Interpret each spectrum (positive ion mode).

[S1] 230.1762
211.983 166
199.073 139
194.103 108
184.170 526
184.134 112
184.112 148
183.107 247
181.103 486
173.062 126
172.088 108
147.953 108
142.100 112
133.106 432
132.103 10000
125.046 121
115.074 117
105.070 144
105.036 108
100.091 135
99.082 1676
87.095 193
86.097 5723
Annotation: Ion C12H24NO3+, likely [M+H]+ of C12H23NO3; structure open. tR 3.2 min.
Peaks:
  86.097 C5H12N+
  99.082 C6H11O+
  132.103 C6H14NO2+ loss of C6H10O
  184.170 C11H22NO+ loss of CH2O2

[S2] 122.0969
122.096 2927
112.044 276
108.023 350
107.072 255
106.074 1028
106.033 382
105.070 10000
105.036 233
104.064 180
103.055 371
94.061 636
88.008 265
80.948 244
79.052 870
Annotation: Level 2: Phenethylamine | C8H11N | [M+H]+ | c1ccc(CCN)cc1. tR 4.0 min.
Peaks:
  105.070 C8H9+ loss of NH3
  122.096 C8H12N+ (precursor)

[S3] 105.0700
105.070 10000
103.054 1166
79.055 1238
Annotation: Ion formula C8H9+; adduct and structure open. tR 6.1 min.
Peaks:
  79.055 C6H7+ loss of C2H2
  105.070 C8H9+ (precursor)
Chance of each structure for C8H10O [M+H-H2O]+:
  0.25 1-Phenylethanol, CC(O)c1ccccc1
  0.04 1-ethenylcyclohexa-2,4-dien-1-ol, C=CC1(O)C=CC=CC1
  0.71 something else

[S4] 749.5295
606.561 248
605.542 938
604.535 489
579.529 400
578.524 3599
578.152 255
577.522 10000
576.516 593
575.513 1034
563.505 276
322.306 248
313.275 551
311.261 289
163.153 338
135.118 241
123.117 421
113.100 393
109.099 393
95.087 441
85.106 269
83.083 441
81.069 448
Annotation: Ion C40H78O10P+, likely [M+H]+ of C40H77O10P; structure open. tR 6.9 min.
Peaks:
  81.069 C6H9+
  95.087 C7H11+
  123.117 C9H15+
  313.275 C19H37O3+
  577.522 C37H69O4+

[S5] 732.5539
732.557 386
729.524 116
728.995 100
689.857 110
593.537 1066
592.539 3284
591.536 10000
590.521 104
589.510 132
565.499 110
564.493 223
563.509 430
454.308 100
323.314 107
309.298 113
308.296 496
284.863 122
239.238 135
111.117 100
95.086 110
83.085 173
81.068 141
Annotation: Lipid: PE 35:1 (C40H78NO8P, [M+H]+). tR 7.1 min.
Peaks:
  308.296 C20H38NO+
  591.536 C38H71O4+
  732.557 C40H79NO8P+ (precursor)

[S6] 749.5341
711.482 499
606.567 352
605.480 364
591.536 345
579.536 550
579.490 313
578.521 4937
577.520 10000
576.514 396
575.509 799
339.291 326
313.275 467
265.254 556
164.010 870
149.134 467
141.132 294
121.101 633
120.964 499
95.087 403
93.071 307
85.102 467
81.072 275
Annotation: Ion C40H78O10P+, likely [M+H]+ of C40H77O10P; structure open. tR 7.6 min.
Peaks:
  85.102 C6H13+
  95.087 C7H11+
  121.101 C9H13+
  149.134 C11H17+
  265.254 C18H33O+
  313.275 C19H37O3+
  575.509 C37H67O4+
  577.520 C37H69O4+
  579.536 C37H71O4+

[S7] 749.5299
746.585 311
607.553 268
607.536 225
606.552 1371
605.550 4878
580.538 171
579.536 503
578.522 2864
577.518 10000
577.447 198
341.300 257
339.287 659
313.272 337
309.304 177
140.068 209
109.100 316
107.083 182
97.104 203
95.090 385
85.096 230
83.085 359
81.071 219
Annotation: Ion C40H78O10P+, likely [M+H]+ of C40H77O10P; structure open. tR 11.8 min.
Peaks:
  577.518 C37H69O4+
  579.536 C37H71O4+
  605.550 C39H73O4+

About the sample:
Sample origin: Escherichia coli
Mass spectrometer: maXis 4G
Preparation in this study: Direct injection of untreated culture supernatant (no SPE) on a maXis 4G QTOF mass spectrometer.
Study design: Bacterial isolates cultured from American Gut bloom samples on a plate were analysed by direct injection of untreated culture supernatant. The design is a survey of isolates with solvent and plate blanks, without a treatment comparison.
Setting: American Gut bloom isolates
Method: direct injection, maXis 4G
Extract: untreated, no SPE
Material: culture supernatant
Dataset: AMG Bloom Attack untreated supernatant
Keywords: bloom, bacteria, cultures
